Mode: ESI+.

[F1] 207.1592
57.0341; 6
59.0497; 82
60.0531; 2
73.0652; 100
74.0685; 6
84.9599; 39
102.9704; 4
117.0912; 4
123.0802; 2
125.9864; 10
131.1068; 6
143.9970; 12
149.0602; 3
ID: Likely formula C10H22O4 ([M+H]+, ion C10H23O4+). (p = 0.98). RT 2.6 min.
Peak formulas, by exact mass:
  57.0341 = C3H5O+
  59.0497 = C3H7O+
  73.0652 = C4H9O+
  117.0912 = C6H13O2+
  131.1068 = C7H15O2+
Structure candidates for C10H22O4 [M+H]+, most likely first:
  3-[3-(3-methoxypropoxy)propoxy]propan-1-ol, COCCCOCCCOCCCO 0.18
  COCC(C)OCC(C)OCC(C)O 0.12
  other 0.70

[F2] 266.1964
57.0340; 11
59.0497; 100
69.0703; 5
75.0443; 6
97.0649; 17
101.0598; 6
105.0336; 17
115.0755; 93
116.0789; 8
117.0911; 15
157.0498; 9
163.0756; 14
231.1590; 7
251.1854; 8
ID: Likely formula C12H24O5 ([M+NH4]+, ion C12H28NO5+). (p = 0.97). RT 2.6 min.
Peak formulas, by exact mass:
  57.0340 = C3H5O+
  59.0497 = C3H7O+
  69.0703 = C5H9+
  75.0443 = C3H7O2+
  97.0649 = C6H9O+
  101.0598 = C5H9O2+
  105.0336 = C7H5O+
  115.0755 = C6H11O2+
  117.0911 = C6H13O2+
  231.1590 = C12H23O4+

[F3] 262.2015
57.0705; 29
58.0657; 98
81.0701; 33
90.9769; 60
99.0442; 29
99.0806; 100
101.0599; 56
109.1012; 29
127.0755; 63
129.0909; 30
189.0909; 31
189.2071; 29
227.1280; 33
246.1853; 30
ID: Likely formula C13H27NO4 ([M+H]+, ion C13H28NO4+). (p = 0.91). RT 2.9 min.
Peak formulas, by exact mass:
  57.0705 = C4H9+
  58.0657 = C3H8N+
  81.0701 = C6H9+
  99.0442 = C5H7O2+
  99.0806 = C6H11O+
  101.0599 = C5H9O2+
  109.1012 = C8H13+
  127.0755 = C7H11O2+
  129.0909 = C7H13O2+

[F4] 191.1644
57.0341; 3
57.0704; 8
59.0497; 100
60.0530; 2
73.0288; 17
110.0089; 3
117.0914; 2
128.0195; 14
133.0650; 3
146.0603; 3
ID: Likely formula C10H22O3 ([M+H]+, ion C10H23O3+). Class: Organooxygen compounds. (p = 0.96). RT 3.5 min.
Peak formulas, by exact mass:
  57.0704 = C4H9+
  59.0497 = C3H7O+
  73.0288 = C3H5O2+
Structure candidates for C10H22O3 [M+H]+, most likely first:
  1-(1-butoxypropan-2-yloxy)propan-2-ol, CCCCOCC(C)OCC(C)O 0.22
  2-(2-butoxypropoxy)propan-1-ol, CCCCOC(C)COC(C)CO 0.06
  3-(3-butoxypropoxy)propan-1-ol, CCCCOCCCOCCCO (in silico) 0.04
  other 0.68

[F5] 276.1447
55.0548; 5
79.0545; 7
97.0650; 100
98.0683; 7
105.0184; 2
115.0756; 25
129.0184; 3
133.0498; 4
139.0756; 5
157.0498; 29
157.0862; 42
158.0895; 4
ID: Likely formula C12H18O6 ([M+NH4]+, ion C12H22NO6+). (p = 0.73). RT 3.5 min.
Peak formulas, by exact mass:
  55.0548 = C4H7+
  79.0545 = C6H7+
  97.0650 = C6H9O+
  115.0756 = C6H11O2+
  133.0498 = C5H9O4+
  139.0756 = C8H11O2+
  157.0498 = C7H9O4+
  157.0862 = C8H13O3+

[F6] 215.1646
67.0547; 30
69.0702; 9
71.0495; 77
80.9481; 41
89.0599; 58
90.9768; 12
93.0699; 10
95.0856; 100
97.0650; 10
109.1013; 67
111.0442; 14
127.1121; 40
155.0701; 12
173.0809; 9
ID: Likely formula C12H22O3 ([M+H]+, ion C12H23O3+). (p = 0.95). RT 3.9 min.
Peak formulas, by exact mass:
  67.0547 = C5H7+
  69.0702 = C5H9+
  71.0495 = C4H7O+
  93.0699 = C7H9+
  95.0856 = C7H11+
  97.0650 = C6H9O+
  109.1013 = C8H13+
  111.0442 = C6H7O2+
  127.1121 = C8H15O+

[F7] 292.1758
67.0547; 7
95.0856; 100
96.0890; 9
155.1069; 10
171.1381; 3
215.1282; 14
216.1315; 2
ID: Ion formula C13H26NO6+; adduct and structure open. Class: Carboxylic acids and derivatives. (p = 1.00). RT 3.9 min.
Peak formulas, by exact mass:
  67.0547 = C5H7+
  95.0856 = C7H11+
  155.1069 = C9H15O2+
  215.1282 = C11H19O4+

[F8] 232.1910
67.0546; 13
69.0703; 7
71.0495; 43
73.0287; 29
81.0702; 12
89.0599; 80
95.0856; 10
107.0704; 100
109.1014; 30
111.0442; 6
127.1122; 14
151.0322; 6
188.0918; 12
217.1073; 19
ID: Ion formula C12H26NO3+; adduct and structure open. (p = 0.98). RT 3.9 min.
Peak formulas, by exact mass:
  67.0546 = C5H7+
  69.0703 = C5H9+
  71.0495 = C4H7O+
  73.0287 = C3H5O2+
  81.0702 = C6H9+
  95.0856 = C7H11+
  107.0704 = C4H11O3+
  109.1014 = C8H13+
  111.0442 = C6H7O2+
  127.1122 = C8H15O+

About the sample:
MS platform: Q Exactive
Method: C18 positive mode DDA Q Exactive
Run type: blank
Dataset: Maternal Infant Mouse Antibiotics
